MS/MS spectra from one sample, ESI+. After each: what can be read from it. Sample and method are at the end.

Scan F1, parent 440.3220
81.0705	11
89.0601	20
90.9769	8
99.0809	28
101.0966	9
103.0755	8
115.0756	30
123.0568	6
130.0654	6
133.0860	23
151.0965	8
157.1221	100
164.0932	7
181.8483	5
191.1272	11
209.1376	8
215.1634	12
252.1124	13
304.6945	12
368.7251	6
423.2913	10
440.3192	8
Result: Ion C21H46NO8+, likely [M+NH4]+ of C21H42O8; structure open. Likely class: Organooxygen compounds. RT 326 s.
Structure candidates for C21H42O8 [M+NH4]+, most likely first: C=CCOCC(C)OCC(C)OCC(C)OCC(C)OCCOCCOCCO (in silico), p=0.20 | something else, p=0.80
Peak formulas, by exact mass: 81.0705 = C6H9+ | 89.0601 = C4H9O2+ | 99.0809 = C6H11O+ | 101.0966 = C6H13O+ | 103.0755 = C5H11O2+ | 115.0756 = C6H11O2+ | 133.0860 = C6H13O3+ | 151.0965 = C6H15O4+ | 157.1221 = C9H17O2+ | 191.1272 = C9H19O4+ | 209.1376 = C9H21O5+ | 215.1634 = C12H23O3+ | 440.3192 = C21H46NO8+ (precursor)

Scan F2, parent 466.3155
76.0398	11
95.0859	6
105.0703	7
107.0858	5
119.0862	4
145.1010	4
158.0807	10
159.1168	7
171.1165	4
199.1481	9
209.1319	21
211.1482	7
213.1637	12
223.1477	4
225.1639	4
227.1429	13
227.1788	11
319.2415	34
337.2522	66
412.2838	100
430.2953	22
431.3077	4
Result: C26H43NO6, seen as [M+H]+. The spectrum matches glycocholic acid, CC(CCC(=O)NCC(=O)O)C1CCC2C3C(O)CC4CC(O)CCC4(C)C3CC(O)C12C (MSI level 2). RT 330 s.
Peak formulas, by exact mass: 76.0398 = C2H6NO2+ | 95.0859 = C7H11+ | 105.0703 = C8H9+ | 107.0858 = C8H11+ | 119.0862 = C9H11+ | 145.1010 = C11H13+ | 158.0807 = C7H12NO3+ from *C(C)CCC(=O)NCC(=O)O | 159.1168 = C12H15+ | 171.1165 = C13H15+ | 199.1481 = C15H19+ | 209.1319 = C16H17+ | 211.1482 = C16H19+ | 213.1637 = C16H21+ | 223.1477 = C17H19+ | 225.1639 = C17H21+ | 227.1429 = C16H19O+ | 227.1788 = C17H23+ | 319.2415 = C24H31+ (C2H13NO6 lost) | 337.2522 = C24H33O+ (C2H11NO5 lost) | 412.2838 = C26H38NO3+ (3 H2O lost) | 430.2953 = C26H40NO4+ (2 H2O lost)

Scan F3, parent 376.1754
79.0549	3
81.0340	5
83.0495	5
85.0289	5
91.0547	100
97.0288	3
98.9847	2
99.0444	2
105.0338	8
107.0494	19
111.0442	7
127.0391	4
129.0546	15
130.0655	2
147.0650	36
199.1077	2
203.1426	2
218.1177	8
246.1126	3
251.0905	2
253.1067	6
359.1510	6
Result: Ion C20H26NO6+, likely [M+NH4]+ of C20H22O6; structure open. RT 330 s.
Structure candidates for C20H22O6 [M+NH4]+, most likely first: OCC(O)C1OC(c2ccccc2)OC2COC(c3ccccc3)OC21, p=0.15 | OCC1OC(c2ccccc2)OC2C(CO)OC(c3ccccc3)OC12, p=0.09 | OCC1OC(c2ccccc2)OCC(O)C2OC(c3ccccc3)OC12, p=0.06 | OC1COC(c2ccccc2)OCC2OC(c3ccccc3)OC2C1O, p=0.05 | OC1COC(c2ccccc2)OC(C2COC(c3ccccc3)O2)C1O, p=0.05 | something else, p=0.60
Peak formulas, by exact mass: 81.0340 = C5H5O+ | 83.0495 = C5H7O+ | 85.0289 = C4H5O2+ | 91.0547 = C7H7+ | 105.0338 = C7H5O+ | 107.0494 = C7H7O+ | 111.0442 = C6H7O2+ | 129.0546 = C6H9O3+ | 147.0650 = C6H11O4+ | 218.1177 = C13H16NO2+ (C7H10O4 lost) | 253.1067 = C13H17O5+ (C7H9NO lost) | 359.1510 = C20H23O6+ (NH3 lost)

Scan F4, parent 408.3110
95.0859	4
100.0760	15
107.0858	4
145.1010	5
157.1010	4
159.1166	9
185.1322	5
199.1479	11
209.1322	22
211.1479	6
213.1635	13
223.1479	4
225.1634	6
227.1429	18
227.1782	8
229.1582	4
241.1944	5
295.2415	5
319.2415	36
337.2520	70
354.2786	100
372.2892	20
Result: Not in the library, but it fragments like glycocholic acid (CC(CCC(=O)NCC(=O)O)C1CCC2C3C(O)CC4CC(O)CCC4(C)C3CC(O)C12C) offset by -58.0055 = -C2H2O2. Ion C24H42NO4+, neutral C24H41NO4. The formula is firmer than the structure. RT 327 s.
Peak formulas, by exact mass: 100.0760 = C5H10NO+ | 107.0858 = C8H11+ | 145.1010 = C11H13+ | 157.1010 = C12H13+ | 159.1166 = C12H15+ | 185.1322 = C14H17+ | 199.1479 = C15H19+ | 209.1322 = C16H17+ (C8H25NO4 lost) | 211.1479 = C16H19+ (C8H23NO4 lost) | 213.1635 = C16H21+ (C8H21NO4 lost) | 223.1479 = C17H19+ (C7H23NO4 lost) | 295.2415 = C22H31+ (C2H11NO4 lost) | 319.2415 = C24H31+ (H11NO4 lost) | 337.2520 = C24H33O+ (H9NO3 lost) | 354.2786 = C24H36NO+ (3 H2O lost) | 372.2892 = C24H38NO2+ (2 H2O lost)

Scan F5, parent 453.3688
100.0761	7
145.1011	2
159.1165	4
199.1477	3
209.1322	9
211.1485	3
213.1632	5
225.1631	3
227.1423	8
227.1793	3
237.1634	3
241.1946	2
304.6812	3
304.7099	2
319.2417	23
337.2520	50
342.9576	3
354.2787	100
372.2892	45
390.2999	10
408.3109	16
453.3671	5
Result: Composition C26H49N2O4+; not identified further. Likely class: Steroids and steroid derivatives. RT 329 s.
Peak formulas, by exact mass: 100.0761 = C5H10NO+ | 209.1322 = C16H17+ | 213.1632 = C16H21+ | 227.1423 = C16H19O+ | 354.2787 = C24H36NO+ (C2H13NO3 lost) | 372.2892 = C24H38NO2+ (C2H11NO2 lost) | 390.2999 = C24H40NO3+ (C2H9NO lost) | 408.3109 = C24H42NO4+ (C2H7N lost) | 453.3671 = C26H49N2O4+ (precursor)

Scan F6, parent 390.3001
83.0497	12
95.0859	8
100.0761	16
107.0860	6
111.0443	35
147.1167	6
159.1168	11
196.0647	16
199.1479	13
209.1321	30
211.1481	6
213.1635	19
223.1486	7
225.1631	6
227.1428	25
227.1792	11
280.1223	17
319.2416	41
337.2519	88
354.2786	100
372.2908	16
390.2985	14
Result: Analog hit: glycocholic acid | CC(CCC(=O)NCC(=O)O)C1CCC2C3C(O)CC4CC(O)CCC4(C)C3CC(O)C12C | [M+H-H2O]+ | delta -58.0055 | -C2H2O2. Ion formula C24H40NO3+. Treat the relationship as a lead only. RT 329 s.
Peak formulas, by exact mass: 95.0859 = C7H11+ | 100.0761 = C5H10NO+ | 107.0860 = C8H11+ | 147.1167 = C11H15+ | 159.1168 = C12H15+ | 199.1479 = C15H19+ (C9H21NO3 lost) | 209.1321 = C16H17+ (C8H23NO3 lost) | 211.1481 = C16H19+ (C8H21NO3 lost) | 213.1635 = C16H21+ (C8H19NO3 lost) | 227.1792 = C17H23+ (C7H17NO3 lost) | 319.2416 = C24H31+ (H9NO3 lost) | 337.2519 = C24H33O+ (2 H2O + NH3 lost) | 354.2786 = C24H36NO+ (2 H2O lost) | 372.2908 = C24H38NO2+ (H2O lost) | 390.2985 = C24H40NO3+ (precursor)

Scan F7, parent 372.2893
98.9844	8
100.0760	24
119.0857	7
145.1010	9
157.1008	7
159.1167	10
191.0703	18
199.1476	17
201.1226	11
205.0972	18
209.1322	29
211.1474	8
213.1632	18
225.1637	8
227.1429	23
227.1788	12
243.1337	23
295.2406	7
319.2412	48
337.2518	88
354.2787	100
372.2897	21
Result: Composition C24H38NO2+; not identified further. Likely class: Steroids and steroid derivatives. RT 329 s.
Peak formulas, by exact mass: 100.0760 = C5H10NO+ | 119.0857 = C9H11+ | 145.1010 = C11H13+ | 157.1008 = C12H13+ | 159.1167 = C12H15+ | 199.1476 = C15H19+ (C9H19NO2 lost) | 211.1474 = C16H19+ (C8H19NO2 lost) | 213.1632 = C16H21+ (C8H17NO2 lost) | 225.1637 = C17H21+ (C7H17NO2 lost) | 227.1429 = C16H19O+ (C8H19NO lost) | 227.1788 = C17H23+ (C7H15NO2 lost) | 295.2406 = C22H31+ (C2H7NO2 lost) | 319.2412 = C24H31+ (2 H2O + NH3 lost) | 337.2518 = C24H33O+ (H2O + NH3 lost) | 354.2787 = C24H36NO+ (H2O lost) | 372.2897 = C24H38NO2+ (precursor)

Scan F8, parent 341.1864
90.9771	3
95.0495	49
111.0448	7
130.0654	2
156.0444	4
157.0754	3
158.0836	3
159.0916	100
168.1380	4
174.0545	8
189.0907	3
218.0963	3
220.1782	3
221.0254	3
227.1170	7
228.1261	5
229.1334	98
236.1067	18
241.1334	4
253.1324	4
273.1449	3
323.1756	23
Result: Ion C20H25N2O3+, likely [M+H]+ of C20H24N2O3; structure open. Likely class: Indoles and derivatives. RT 332 s.
Peak formulas, by exact mass: 95.0495 = C6H7O+ | 111.0448 = C6H7O2+ | 156.0444 = C10H6NO+ (C10H19NO2 lost) | 159.0916 = C10H11N2+ (C10H14O3 lost) | 174.0545 = C10H8NO2+ (C10H17NO lost) | 227.1170 = C14H15N2O+ (C6H10O2 lost) | 229.1334 = C14H17N2O+ (C6H8O2 lost) | 236.1067 = C16H14NO+ (C4H11NO2 lost) | 253.1324 = C16H17N2O+ (C4H8O2 lost) | 323.1756 = C20H23N2O2+ (H2O lost)

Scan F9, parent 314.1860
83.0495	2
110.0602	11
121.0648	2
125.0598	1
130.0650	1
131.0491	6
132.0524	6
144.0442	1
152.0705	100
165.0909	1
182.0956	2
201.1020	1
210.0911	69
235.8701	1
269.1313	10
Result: Ion C18H24N3O2+, likely [M+H]+ of C18H23N3O2; structure open. RT 326 s.
Peak formulas, by exact mass: 110.0602 = C6H8NO+ | 131.0491 = C9H7O+ (C9H17N3O lost) | 152.0705 = C8H10NO2+ (C10H14N2 lost) | 210.0911 = C14H12NO+ (C4H12N2O lost)

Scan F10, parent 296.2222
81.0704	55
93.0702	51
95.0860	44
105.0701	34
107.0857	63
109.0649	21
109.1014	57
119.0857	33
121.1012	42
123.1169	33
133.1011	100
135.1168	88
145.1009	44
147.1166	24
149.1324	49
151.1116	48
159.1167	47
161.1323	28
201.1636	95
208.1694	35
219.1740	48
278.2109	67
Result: Composition C17H30NO3+; not identified further. RT 322 s.
Peak formulas, by exact mass: 81.0704 = C6H9+ | 93.0702 = C7H9+ | 95.0860 = C7H11+ | 105.0701 = C8H9+ (C9H21NO3 lost) | 107.0857 = C8H11+ (C9H19NO3 lost) | 109.0649 = C7H9O+ (C10H21NO2 lost) | 109.1014 = C8H13+ (C9H17NO3 lost) | 119.0857 = C9H11+ (C8H19NO3 lost) | 121.1012 = C9H13+ (C8H17NO3 lost) | 123.1169 = C9H15+ (C8H15NO3 lost) | 133.1011 = C10H13+ (C7H17NO3 lost) | 135.1168 = C10H15+ (C7H15NO3 lost) | 145.1009 = C11H13+ (C6H17NO3 lost) | 147.1166 = C11H15+ (C6H15NO3 lost) | 149.1324 = C11H17+ (C6H13NO3 lost) | 151.1116 = C10H15O+ (C7H15NO2 lost) | 159.1167 = C12H15+ (C5H15NO3 lost) | 161.1323 = C12H17+ (C5H13NO3 lost) | 201.1636 = C15H21+ (C2H9NO3 lost) | 208.1694 = C13H22NO+ (C4H8O2 lost) | 219.1740 = C15H23O+ (C2H7NO2 lost) | 278.2109 = C17H28NO2+ (H2O lost)

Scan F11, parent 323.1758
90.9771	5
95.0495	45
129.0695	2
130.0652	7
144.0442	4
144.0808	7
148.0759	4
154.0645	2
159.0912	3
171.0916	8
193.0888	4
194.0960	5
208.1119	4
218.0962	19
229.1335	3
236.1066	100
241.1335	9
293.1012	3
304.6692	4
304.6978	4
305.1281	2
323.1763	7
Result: Ion C20H23N2O2+, likely [M+H]+ of C20H22N2O2; structure open. RT 328 s.
Peak formulas, by exact mass: 95.0495 = C6H7O+ | 130.0652 = C9H8N+ (C11H15NO2 lost) | 144.0808 = C10H10N+ (C10H13NO2 lost) | 148.0759 = C9H10NO+ (C11H13NO lost) | 171.0916 = C11H11N2+ (C9H12O2 lost) | 194.0960 = C14H12N+ (C6H11NO2 lost) | 218.0962 = C16H12N+ (C4H11NO2 lost) | 236.1066 = C16H14NO+ (C4H9NO lost) | 241.1335 = C15H17N2O+ (C5H6O lost) | 323.1763 = C20H23N2O2+ (precursor)

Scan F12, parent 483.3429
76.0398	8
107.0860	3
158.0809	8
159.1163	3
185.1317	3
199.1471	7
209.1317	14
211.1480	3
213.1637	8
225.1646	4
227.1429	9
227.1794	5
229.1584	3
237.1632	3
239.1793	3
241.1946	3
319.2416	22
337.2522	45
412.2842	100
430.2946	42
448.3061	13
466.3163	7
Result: Tentative: glycocholic acid (C26H43NO6, [M+NH4]+), CC(CCC(=O)NCC(=O)O)C1CCC2C3C(O)CC4CC(O)CCC4(C)C3CC(O)C12C, or a close isomer. RT 330 s.
Peak formulas, by exact mass: 76.0398 = C2H6NO2+ | 107.0860 = C8H11+ | 158.0809 = C7H12NO3+ | 159.1163 = C12H15+ | 185.1317 = C14H17+ | 199.1471 = C15H19+ | 209.1317 = C16H17+ | 211.1480 = C16H19+ | 213.1637 = C16H21+ | 225.1646 = C17H21+ | 227.1429 = C16H19O+ | 227.1794 = C17H23+ | 229.1584 = C16H21O+ | 237.1632 = C18H21+ | 239.1793 = C18H23+ | 241.1946 = C18H25+ | 319.2416 = C24H31+ (C2H16N2O6 lost) | 337.2522 = C24H33O+ (C2H14N2O5 lost) | 412.2842 = C26H38NO3+ (H9NO3 lost) | 430.2946 = C26H40NO4+ (2 H2O + NH3 lost)

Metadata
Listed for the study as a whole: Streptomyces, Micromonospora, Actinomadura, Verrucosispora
Instrument: Q Exactive
Strain: PTE-024
Time: 7 days
Extract: ethyl acetate
Material: bacterial culture crude extract
Medium: medium A1
Method: Q Exactive, C18, positive mode
Title: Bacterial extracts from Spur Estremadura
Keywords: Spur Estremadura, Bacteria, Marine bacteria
